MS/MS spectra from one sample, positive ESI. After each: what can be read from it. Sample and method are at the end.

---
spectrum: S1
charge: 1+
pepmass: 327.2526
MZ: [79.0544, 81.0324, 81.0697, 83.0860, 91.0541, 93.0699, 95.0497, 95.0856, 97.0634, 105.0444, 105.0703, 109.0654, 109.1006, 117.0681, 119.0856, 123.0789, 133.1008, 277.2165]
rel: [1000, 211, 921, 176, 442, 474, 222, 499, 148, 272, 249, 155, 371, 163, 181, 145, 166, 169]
annotation: ["C6H7+", "C5H5O+", "C6H9+", "C6H11+", "C7H7+", "C7H9+", "C6H7O+", "C7H11+", "C6H9O+", null, "C8H9+", "C7H9O+", "C8H13+", null, "C9H11+", "C8H11O+", "C10H13+ loss of C9H22O4", "C18H29O2+ loss of CH6O2"]
-> C19H35O4+; most likely C19H34O4 as [M+H]+. No structure assigned. Elutes at 183 s.

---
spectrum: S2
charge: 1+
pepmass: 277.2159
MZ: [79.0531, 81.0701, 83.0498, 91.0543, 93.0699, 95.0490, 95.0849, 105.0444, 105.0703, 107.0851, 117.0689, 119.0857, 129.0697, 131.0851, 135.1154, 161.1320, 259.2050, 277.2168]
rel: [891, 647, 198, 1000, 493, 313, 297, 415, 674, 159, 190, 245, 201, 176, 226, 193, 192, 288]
annotation: ["C6H7+ loss of C12H22O2", "C6H9+ loss of C12H20O2", "C5H7O+ loss of C13H22O", "C7H7+ loss of C11H22O2", "C7H9+ loss of C11H20O2", "C6H7O+ loss of C12H22O", "C7H11+ loss of C11H18O2", null, "C8H9+ loss of C10H20O2", "C8H11+ loss of C10H18O2", "C9H9+ loss of C9H20O2", "C9H11+ loss of C9H18O2", "C10H9+ loss of C8H20O2", "C10H11+ loss of C8H18O2", "C10H15+ loss of C8H14O2", "C12H17+ loss of C6H12O2", "C18H27O+ loss of H2O", "C18H29O2+ (precursor)"]
-> Composition C18H29O2+; not identified further. Elutes at 184 s.

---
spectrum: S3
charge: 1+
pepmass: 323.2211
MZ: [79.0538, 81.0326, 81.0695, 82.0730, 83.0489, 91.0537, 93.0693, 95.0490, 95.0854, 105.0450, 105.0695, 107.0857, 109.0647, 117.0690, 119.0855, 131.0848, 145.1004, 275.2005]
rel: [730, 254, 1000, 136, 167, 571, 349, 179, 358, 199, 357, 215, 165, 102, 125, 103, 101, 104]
annotation: ["C6H7+", "C5H5O+", "C6H9+", null, "C5H7O+", "C7H7+", "C7H9+", "C6H7O+", "C7H11+", null, "C8H9+", "C8H11+", "C7H9O+", "C9H9+", "C9H11+", "C10H11+ loss of C9H20O4", "C11H13+ loss of C8H18O4", "C18H27O2+ loss of CH4O2"]
-> Composition C19H31O4+; not identified further. Elutes at 185 s.

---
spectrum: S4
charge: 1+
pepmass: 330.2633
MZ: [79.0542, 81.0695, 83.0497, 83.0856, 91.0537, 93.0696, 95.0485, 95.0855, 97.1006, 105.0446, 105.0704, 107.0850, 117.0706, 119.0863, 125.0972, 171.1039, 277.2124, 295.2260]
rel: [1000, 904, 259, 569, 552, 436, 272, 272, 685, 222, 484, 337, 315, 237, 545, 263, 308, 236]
annotation: ["C6H7+", "C6H9+", "C5H7O+", "C6H11+", "C7H7+", "C7H9+", "C6H7O+", "C7H11+", "C7H13+", null, "C8H9+", "C8H11+", "C9H9+", "C9H11+", "C8H13O+", null, null, "C18H31O3+ loss of H2O + NH3"]
-> C18H36NO4+; most likely C18H32O4 as [M+NH4]+. No structure assigned. Elutes at 185 s.

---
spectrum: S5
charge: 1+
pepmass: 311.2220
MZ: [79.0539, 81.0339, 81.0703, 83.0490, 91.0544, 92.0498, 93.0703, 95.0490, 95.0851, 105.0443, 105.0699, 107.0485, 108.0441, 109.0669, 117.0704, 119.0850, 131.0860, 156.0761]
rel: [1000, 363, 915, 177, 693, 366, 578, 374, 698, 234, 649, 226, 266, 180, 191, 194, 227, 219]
annotation: ["C6H7+", "C5H5O+", "C6H9+", "C5H7O+", "C7H7+", null, "C7H9+", "C6H7O+", "C7H11+", null, "C8H9+", "C7H7O+", null, null, "C9H9+ loss of C9H22O4", "C9H11+ loss of C9H20O4", "C10H11+ loss of C8H20O4", null]
-> Composition C18H31O4+; not identified further. Elutes at 187 s.

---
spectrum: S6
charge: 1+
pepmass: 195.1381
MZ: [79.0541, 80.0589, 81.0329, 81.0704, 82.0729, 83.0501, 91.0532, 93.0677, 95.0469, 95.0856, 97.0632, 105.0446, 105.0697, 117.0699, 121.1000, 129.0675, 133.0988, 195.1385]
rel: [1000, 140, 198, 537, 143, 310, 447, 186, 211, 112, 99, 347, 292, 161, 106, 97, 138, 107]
annotation: ["C6H7+ loss of C6H12O2", null, "C5H5O+ loss of C7H14O", "C6H9+ loss of C6H10O2", null, "C5H7O+ loss of C7H12O", "C7H7+ loss of C5H12O2", null, null, "C7H11+ loss of C5H8O2", "C6H9O+ loss of C6H10O", null, "C8H9+ loss of C4H10O2", "C9H9+ loss of C3H10O2", "C9H13+ loss of C3H6O2", null, null, "C12H19O2+ (precursor)"]
-> Composition C12H19O2+; not identified further. Elutes at 193 s.

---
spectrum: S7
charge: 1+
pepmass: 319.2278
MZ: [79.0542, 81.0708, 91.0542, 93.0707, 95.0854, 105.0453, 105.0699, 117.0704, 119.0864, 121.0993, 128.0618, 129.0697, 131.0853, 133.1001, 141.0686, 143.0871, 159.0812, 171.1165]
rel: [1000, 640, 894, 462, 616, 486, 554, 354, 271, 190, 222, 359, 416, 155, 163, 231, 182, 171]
annotation: ["C6H7+", "C6H9+", "C7H7+", "C7H9+", "C7H11+", null, "C8H9+", "C9H9+", "C9H11+", null, null, "C10H9+ loss of C10H22O3", "C10H11+ loss of C10H20O3", "C10H13+ loss of C10H18O3", "C11H9+ loss of C9H22O3", "C11H11+ loss of C9H20O3", "C11H11O+ loss of C9H20O2", "C13H15+ loss of C7H16O3"]
-> Composition C20H31O3+; not identified further. Elutes at 199 s.

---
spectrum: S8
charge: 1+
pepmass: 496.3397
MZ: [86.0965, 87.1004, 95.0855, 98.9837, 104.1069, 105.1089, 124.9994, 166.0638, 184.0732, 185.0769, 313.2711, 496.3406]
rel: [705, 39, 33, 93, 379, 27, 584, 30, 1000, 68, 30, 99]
annotation: ["C5H12N+", null, null, "H4O4P+", "C5H14NO+", null, "C2H6O4P+", null, "C5H15NO4P+", null, null, "C24H51NO7P+ (precursor)"]
-> lysophosphatidylcholine; LPC 16:0; C24H50NO7P; [M+H]+. Elutes at 205 s.

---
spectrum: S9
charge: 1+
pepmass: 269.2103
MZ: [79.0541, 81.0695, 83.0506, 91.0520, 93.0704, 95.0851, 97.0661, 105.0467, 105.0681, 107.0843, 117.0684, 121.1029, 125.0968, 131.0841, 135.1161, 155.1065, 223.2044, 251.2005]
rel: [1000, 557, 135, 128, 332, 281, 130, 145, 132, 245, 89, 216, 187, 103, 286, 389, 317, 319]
annotation: ["C6H7+ loss of C10H22O3", "C6H9+ loss of C10H20O3", "C5H7O+ loss of C11H22O2", null, "C7H9+ loss of C9H20O3", "C7H11+ loss of C9H18O3", "C6H9O+ loss of C10H20O2", null, null, "C8H11+ loss of C8H18O3", "C9H9+ loss of C7H20O3", null, "C8H13O+ loss of C8H16O2", "C10H11+ loss of C6H18O3", "C10H15+ loss of C6H14O3", "C9H15O2+ loss of C7H14O", "C15H27O+ loss of CH2O2", "C16H27O2+ loss of H2O"]
-> Composition C16H29O3+; not identified further. Elutes at 206 s.

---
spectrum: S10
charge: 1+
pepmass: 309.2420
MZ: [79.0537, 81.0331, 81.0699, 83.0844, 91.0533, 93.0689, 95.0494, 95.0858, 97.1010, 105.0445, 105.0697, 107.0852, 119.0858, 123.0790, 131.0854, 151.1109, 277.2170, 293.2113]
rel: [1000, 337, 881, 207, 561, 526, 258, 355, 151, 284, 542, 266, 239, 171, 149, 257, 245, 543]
annotation: ["C6H7+", "C5H5O+", "C6H9+", "C6H11+", "C7H7+", "C7H9+", "C6H7O+", "C7H11+", "C7H13+", null, "C8H9+", "C8H11+", "C9H11+ loss of C10H22O3", "C8H11O+ loss of C11H22O2", "C10H11+ loss of C9H22O3", "C10H15O+ loss of C9H18O2", "C18H29O2+ loss of CH4O", "C18H29O3+ loss of CH4"]
-> Composition C19H33O3+; not identified further. Elutes at 207 s.

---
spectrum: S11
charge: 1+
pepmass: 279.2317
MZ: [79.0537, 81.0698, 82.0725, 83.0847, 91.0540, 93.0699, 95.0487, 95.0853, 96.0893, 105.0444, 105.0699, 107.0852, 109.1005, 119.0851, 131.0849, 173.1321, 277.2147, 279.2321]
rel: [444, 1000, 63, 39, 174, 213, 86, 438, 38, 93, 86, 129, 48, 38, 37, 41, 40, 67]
annotation: ["C6H7+", "C6H9+ loss of C12H22O2", null, null, "C7H7+ loss of C11H24O2", "C7H9+ loss of C11H22O2", "C6H7O+ loss of C12H24O", "C7H11+ loss of C11H20O2", null, null, "C8H9+ loss of C10H22O2", "C8H11+ loss of C10H20O2", "C8H13+ loss of C10H18O2", null, null, null, null, "C18H31O2+ (precursor)"]
-> Composition C18H31O2+; not identified further. Elutes at 207 s.

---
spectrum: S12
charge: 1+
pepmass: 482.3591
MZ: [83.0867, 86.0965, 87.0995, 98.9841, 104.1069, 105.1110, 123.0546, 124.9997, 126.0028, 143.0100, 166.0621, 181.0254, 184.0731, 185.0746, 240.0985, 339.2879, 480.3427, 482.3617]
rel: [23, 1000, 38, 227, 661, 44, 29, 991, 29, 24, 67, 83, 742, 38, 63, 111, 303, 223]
annotation: [null, "C5H12N+", null, "H4O4P+", "C5H14NO+", null, null, "C2H6O4P+", null, null, null, null, "C5H15NO4P+", null, null, null, null, "C24H53NO6P+ (precursor)"]
-> [M+H]+ of C24H52NO6P. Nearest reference: LPC O-16:0; the fit is partial. Elutes at 208 s.

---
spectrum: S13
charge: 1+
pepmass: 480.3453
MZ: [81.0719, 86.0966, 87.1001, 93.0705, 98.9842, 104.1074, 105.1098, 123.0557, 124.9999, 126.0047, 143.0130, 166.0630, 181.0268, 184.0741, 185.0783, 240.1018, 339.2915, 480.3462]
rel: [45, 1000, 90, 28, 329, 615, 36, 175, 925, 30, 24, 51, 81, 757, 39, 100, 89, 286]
annotation: [null, "C5H12N+", null, null, "H4O4P+", "C5H14NO+", null, null, "C2H6O4P+", null, null, "C5H13NO3P+", null, null, null, null, "C21H39O3+ loss of C3H12NO3P", "C24H51NO6P+ (precursor)"]
-> C24H51NO6P+; most likely C24H50NO6P as [M+H]+. No structure assigned. Likely class: Glycerophospholipids. Elutes at 209 s.

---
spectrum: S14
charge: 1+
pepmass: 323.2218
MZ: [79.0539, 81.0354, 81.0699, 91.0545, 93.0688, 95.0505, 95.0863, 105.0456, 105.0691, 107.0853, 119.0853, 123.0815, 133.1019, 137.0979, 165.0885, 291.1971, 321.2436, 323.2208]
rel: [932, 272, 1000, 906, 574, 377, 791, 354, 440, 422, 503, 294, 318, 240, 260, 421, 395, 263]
annotation: ["C6H7+", null, "C6H9+", "C7H7+", "C7H9+", "C6H7O+", "C7H11+", null, "C8H9+", "C8H11+", "C9H11+", "C8H11O+", "C10H13+ loss of C9H18O4", null, null, "C18H27O3+ loss of CH4O", null, "C19H31O4+ (precursor)"]
-> Composition C19H31O4+; not identified further. Elutes at 213 s.

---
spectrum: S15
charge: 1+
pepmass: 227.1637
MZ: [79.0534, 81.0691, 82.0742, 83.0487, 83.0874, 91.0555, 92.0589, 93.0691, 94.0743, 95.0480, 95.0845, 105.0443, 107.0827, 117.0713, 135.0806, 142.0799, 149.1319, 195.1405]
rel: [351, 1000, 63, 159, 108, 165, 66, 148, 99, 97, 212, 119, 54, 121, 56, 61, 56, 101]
annotation: ["C6H7+ loss of C7H16O3", "C6H9+ loss of C7H14O3", null, "C5H7O+ loss of C8H16O2", null, "C7H7+ loss of C6H16O3", null, "C7H9+ loss of C6H14O3", null, "C6H7O+ loss of C7H16O2", "C7H11+ loss of C6H12O3", null, null, "C9H9+ loss of C4H14O3", null, null, "C11H17+ loss of C2H6O3", null]
-> Composition C13H23O3+; not identified further. Elutes at 215 s.

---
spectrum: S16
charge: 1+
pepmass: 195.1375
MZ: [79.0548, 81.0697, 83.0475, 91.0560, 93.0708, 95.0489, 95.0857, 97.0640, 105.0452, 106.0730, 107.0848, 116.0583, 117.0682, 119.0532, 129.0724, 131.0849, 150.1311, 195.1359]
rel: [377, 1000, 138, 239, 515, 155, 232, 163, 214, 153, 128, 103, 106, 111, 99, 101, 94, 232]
annotation: ["C6H7+ loss of C6H12O2", "C6H9+ loss of C6H10O2", "C5H7O+ loss of C7H12O", null, "C7H9+ loss of C5H10O2", "C6H7O+ loss of C6H12O", "C7H11+ loss of C5H8O2", "C6H9O+ loss of C6H10O", null, null, "C8H11+ loss of C4H8O2", null, null, null, null, "C10H11+ loss of C2H8O2", null, "C12H19O2+ (precursor)"]
-> Composition C12H19O2+; not identified further. Elutes at 217 s.

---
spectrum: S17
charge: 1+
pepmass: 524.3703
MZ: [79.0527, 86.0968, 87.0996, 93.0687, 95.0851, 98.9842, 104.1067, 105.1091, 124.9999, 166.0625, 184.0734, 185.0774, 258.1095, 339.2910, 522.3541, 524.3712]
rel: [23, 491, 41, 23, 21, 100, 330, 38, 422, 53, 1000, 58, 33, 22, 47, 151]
annotation: [null, "C5H12N+", null, null, null, "H4O4P+", "C5H14NO+", null, "C2H6O4P+", "C5H13NO3P+", "C5H15NO4P+", null, null, null, null, "C26H55NO7P+ (precursor)"]
-> Level 3: LPC 18:0 | C26H54NO7P | [M+H]+. The spectrum gives chain length, not branching or attachment site. Elutes at 219 s.

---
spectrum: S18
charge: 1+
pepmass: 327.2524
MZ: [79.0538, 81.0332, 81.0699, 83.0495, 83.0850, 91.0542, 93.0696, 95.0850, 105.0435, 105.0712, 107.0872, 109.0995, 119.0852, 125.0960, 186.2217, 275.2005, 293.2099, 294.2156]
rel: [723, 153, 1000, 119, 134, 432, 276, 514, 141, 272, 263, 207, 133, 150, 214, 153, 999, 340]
annotation: ["C6H7+", "C5H5O+", "C6H9+", "C5H7O+", "C6H11+", "C7H7+", "C7H9+", "C7H11+", null, "C8H9+", null, "C8H13+", "C9H11+", "C8H13O+", null, "C18H27O2+ loss of CH8O2", "C18H29O3+ loss of CH6O", null]
-> C19H35O4+; most likely C19H34O4 as [M+H]+. No structure assigned. Elutes at 220 s.

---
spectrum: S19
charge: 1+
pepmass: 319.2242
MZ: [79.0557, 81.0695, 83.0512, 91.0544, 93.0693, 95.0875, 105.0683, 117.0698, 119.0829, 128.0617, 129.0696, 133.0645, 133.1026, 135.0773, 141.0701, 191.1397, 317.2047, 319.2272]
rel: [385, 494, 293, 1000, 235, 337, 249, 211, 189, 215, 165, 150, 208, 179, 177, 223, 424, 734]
annotation: ["C6H7+", "C6H9+", null, "C7H7+", "C7H9+", null, "C8H9+", "C9H9+", null, null, "C10H9+ loss of C10H22O3", "C9H9O+ loss of C11H22O2", "C10H13+ loss of C10H18O3", null, "C11H9+ loss of C9H22O3", null, null, "C20H31O3+ (precursor)"]
-> Composition C20H31O3+; not identified further. Elutes at 223 s.

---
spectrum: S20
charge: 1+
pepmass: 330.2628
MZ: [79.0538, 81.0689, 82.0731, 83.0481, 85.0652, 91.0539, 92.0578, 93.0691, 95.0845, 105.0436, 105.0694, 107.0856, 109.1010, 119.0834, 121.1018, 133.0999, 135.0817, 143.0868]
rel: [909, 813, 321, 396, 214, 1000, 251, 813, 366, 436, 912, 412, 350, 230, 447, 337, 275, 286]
annotation: ["C6H7+", "C6H9+", null, "C5H7O+", "C5H9O+", "C7H7+", null, "C7H9+", "C7H11+", null, "C8H9+", "C8H11+", "C8H13+", null, "C9H13+", "C10H13+ loss of C8H23NO4", "C9H11O+ loss of C9H25NO3", "C11H11+ loss of C7H25NO4"]
-> Composition C18H36NO4+; not identified further. Elutes at 223 s.

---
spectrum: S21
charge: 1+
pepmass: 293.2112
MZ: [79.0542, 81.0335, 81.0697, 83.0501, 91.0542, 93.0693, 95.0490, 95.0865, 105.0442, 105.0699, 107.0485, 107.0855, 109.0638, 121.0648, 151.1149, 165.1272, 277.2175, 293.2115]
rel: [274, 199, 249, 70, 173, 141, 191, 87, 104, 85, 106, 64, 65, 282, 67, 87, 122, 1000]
annotation: ["C6H7+", "C5H5O+", "C6H9+", "C5H7O+", "C7H7+", "C7H9+", "C6H7O+ loss of C12H22O2", "C7H11+ loss of C11H18O3", null, "C8H9+ loss of C10H20O3", "C7H7O+ loss of C11H22O2", "C8H11+ loss of C10H18O3", "C7H9O+ loss of C11H20O2", "C8H9O+ loss of C10H20O2", null, "C11H17O+ loss of C7H12O2", null, "C18H29O3+ (precursor)"]
-> Composition C18H29O3+; not identified further. Elutes at 223 s.
Candidates for C18H28O3 [M+H]+, with the chance of each: FA 18:4+1O, CCC=CCC1C(=O)C=CC1CCCCCCCC(=O)O, p=15% | other, p=85%

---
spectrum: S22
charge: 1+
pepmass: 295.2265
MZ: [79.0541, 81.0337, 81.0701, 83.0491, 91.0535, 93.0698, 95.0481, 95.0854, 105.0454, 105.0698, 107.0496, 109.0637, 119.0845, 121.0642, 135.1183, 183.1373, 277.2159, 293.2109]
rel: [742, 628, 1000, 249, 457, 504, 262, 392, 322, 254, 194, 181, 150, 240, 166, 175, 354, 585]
annotation: ["C6H7+", "C5H5O+", "C6H9+", "C5H7O+", "C7H7+", "C7H9+", "C6H7O+", "C7H11+", null, "C8H9+ loss of C10H22O3", "C7H7O+ loss of C11H24O2", "C7H9O+ loss of C11H22O2", "C9H11+ loss of C9H20O3", "C8H9O+ loss of C10H22O2", "C10H15+ loss of C8H16O3", "C11H19O2+ loss of C7H12O", "C18H29O2+ loss of H2O", null]
-> C18H31O3+; most likely C18H30O3 as [M+H]+. No structure assigned. Elutes at 229 s.
Candidates for C18H30O3 [M+H]+, with the chance of each: 8-(5-hexylfuran-2-yl)octanoic acid, CCCCCCc1ccc(CCCCCCCC(=O)O)o1, p=7% | colneleic acid, CCCCCC=CC=COC=CCCCCCCC(=O)O, p=3% | other, p=90%

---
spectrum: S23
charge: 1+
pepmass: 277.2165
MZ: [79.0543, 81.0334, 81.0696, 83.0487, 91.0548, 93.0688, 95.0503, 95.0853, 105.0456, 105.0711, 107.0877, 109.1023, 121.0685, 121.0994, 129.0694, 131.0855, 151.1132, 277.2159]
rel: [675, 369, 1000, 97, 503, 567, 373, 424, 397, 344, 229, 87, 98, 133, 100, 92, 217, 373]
annotation: ["C6H7+ loss of C12H22O2", "C5H5O+ loss of C13H24O", "C6H9+ loss of C12H20O2", "C5H7O+ loss of C13H22O", "C7H7+ loss of C11H22O2", "C7H9+ loss of C11H20O2", "C6H7O+ loss of C12H22O", "C7H11+ loss of C11H18O2", null, "C8H9+ loss of C10H20O2", null, "C8H13+ loss of C10H16O2", null, null, "C10H9+ loss of C8H20O2", "C10H11+ loss of C8H18O2", "C10H15O+ loss of C8H14O", "C18H29O2+ (precursor)"]
-> Composition C18H29O2+; not identified further. Elutes at 239 s.

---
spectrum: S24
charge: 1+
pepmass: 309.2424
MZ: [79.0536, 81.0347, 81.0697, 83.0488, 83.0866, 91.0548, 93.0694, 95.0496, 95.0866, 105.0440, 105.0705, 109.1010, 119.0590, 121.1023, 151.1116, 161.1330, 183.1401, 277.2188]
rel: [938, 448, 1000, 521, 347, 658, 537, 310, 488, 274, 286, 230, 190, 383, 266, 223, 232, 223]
annotation: ["C6H7+", "C5H5O+", "C6H9+", "C5H7O+", "C6H11+", "C7H7+", "C7H9+", "C6H7O+", "C7H11+", null, "C8H9+", "C8H13+", null, "C9H13+ loss of C10H20O3", "C10H15O+ loss of C9H18O2", "C12H17+ loss of C7H16O3", null, "C18H29O2+ loss of CH4O"]
-> Composition C19H33O3+; not identified further. Elutes at 244 s.

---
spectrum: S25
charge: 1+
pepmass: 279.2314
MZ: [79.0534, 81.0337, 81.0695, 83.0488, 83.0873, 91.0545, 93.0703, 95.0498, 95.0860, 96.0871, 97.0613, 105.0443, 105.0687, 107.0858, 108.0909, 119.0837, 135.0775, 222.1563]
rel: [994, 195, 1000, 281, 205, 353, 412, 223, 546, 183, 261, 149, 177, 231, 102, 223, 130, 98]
annotation: ["C6H7+", "C5H5O+ loss of C13H26O", "C6H9+ loss of C12H22O2", "C5H7O+ loss of C13H24O", null, "C7H7+ loss of C11H24O2", "C7H9+ loss of C11H22O2", "C6H7O+ loss of C12H24O", "C7H11+ loss of C11H20O2", null, null, null, "C8H9+ loss of C10H22O2", "C8H11+ loss of C10H20O2", null, null, null, null]
-> Composition C18H31O2+; not identified further. Elutes at 252 s.

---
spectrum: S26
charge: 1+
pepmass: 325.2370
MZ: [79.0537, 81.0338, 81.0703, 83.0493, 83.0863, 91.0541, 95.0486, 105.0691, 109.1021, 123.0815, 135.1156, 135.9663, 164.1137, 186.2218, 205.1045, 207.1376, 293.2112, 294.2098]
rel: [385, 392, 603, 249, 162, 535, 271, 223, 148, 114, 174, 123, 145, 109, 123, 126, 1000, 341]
annotation: ["C6H7+", "C5H5O+", "C6H9+", "C5H7O+", "C6H11+", "C7H7+", "C6H7O+", "C8H9+", "C8H13+", "C8H11O+", "C10H15+ loss of C9H18O4", null, null, null, null, "C13H19O2+ loss of C6H14O2", "C18H29O3+ loss of CH4O", null]
-> C19H33O4+; most likely C19H32O4 as [M+H]+. No structure assigned. Elutes at 256 s.

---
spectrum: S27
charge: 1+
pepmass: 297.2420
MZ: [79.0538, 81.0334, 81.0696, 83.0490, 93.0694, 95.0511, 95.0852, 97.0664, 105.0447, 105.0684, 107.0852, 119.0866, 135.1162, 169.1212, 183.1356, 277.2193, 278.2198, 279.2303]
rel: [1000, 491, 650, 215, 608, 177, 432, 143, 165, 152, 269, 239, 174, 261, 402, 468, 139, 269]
annotation: ["C6H7+", "C5H5O+", "C6H9+", "C5H7O+", "C7H9+", null, "C7H11+", "C6H9O+", null, "C8H9+ loss of C10H24O3", "C8H11+ loss of C10H22O3", "C9H11+ loss of C9H22O3", "C10H15+ loss of C8H18O3", "C10H17O2+ loss of C8H16O", null, null, null, "C18H31O2+ loss of H2O"]
-> Composition C18H33O3+; not identified further. Elutes at 258 s.

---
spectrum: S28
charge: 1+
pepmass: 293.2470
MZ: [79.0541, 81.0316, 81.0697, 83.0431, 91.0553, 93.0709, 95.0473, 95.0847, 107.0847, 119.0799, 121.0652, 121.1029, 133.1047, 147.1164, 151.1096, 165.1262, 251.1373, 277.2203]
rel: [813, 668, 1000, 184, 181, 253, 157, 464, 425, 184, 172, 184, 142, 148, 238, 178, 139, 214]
annotation: ["C6H7+", null, "C6H9+", null, "C7H7+", "C7H9+", null, "C7H11+ loss of C12H22O2", "C8H11+ loss of C11H22O2", null, "C8H9O+ loss of C11H24O", null, null, "C11H15+ loss of C8H18O2", null, "C11H17O+ loss of C8H16O", null, null]
-> Composition C19H33O2+; not identified further. Elutes at 269 s.

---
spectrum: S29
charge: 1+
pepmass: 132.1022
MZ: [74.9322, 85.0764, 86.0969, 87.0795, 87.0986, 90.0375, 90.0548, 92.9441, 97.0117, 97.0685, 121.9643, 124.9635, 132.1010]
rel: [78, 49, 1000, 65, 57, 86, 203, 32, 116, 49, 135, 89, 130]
annotation: [null, null, "C5H12N+ loss of CH2O2", "C5H11O+ loss of CH3NO", null, null, "C3H8NO2+ loss of C3H6", null, null, null, null, null, "C6H14NO2+ (precursor)"]
-> C6H14NO2+; most likely C6H13NO2 as [M+H]+. No structure assigned. Likely class: Carboxylic acids and derivatives. Elutes at 293 s.
Candidates for C6H13NO2 [M+H]+, with the chance of each: Leucine, CC(C)CC(N)C(=O)O, p=17% | Isoleucine, CCC(C)C(N)C(=O)O, p=5% | 3-aminopentan-3-yl formate, CCC(N)(CC)OC=O, p=4% | other, p=74%

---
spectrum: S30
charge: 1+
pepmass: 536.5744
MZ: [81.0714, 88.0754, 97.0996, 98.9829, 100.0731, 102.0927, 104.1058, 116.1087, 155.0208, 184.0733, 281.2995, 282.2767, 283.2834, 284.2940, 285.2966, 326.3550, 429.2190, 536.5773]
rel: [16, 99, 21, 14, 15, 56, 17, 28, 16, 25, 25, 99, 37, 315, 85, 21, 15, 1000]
annotation: ["C6H9+", "C4H10NO+", "C7H13+", null, null, "C5H12NO+", "C5H14NO+", null, null, null, null, "C18H36NO+", null, "C18H38NO+", null, null, null, "C36H74NO+ (precursor)"]
-> C36H74NO+; most likely C36H73NO as [M+H]+. No structure assigned. Elutes at 333 s.
Candidates for C36H73NO [M+H]+, with the chance of each: N-octadecyloctadecanamide, CCCCCCCCCCCCCCCCCCNC(=O)CCCCCCCCCCCCCCCCC, p=51% | CCCCCCCCCCCCCCCCCCNC(=O)CCCCCCCCCCCCCCC(C)C (in silico), p=3% | other, p=46%

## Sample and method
Species: Mus musculus
Instrument: maXis
Sample: material: heart tissue; health: uninfected control
Study: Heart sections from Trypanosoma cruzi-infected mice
